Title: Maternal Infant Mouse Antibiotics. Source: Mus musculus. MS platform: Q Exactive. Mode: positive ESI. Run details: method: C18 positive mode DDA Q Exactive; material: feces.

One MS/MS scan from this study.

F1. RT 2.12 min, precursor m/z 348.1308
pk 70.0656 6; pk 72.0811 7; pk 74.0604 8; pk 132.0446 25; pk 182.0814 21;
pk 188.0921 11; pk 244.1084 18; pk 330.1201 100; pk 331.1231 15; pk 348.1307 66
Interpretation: Ion formula probably C15H18N5O5+. This ion alone may not settle the call.
Fragment ions: 70.0656 C4H8N+; 72.0811 C4H10N+; 74.0604 C3H8NO+; 132.0446 C8H6NO+; 182.0814 C9H12NO3+; 188.0921 C8H14NO4+; 244.1084 C13H14N3O2+; 330.1201 C15H16N5O4+; 348.1307 precursor
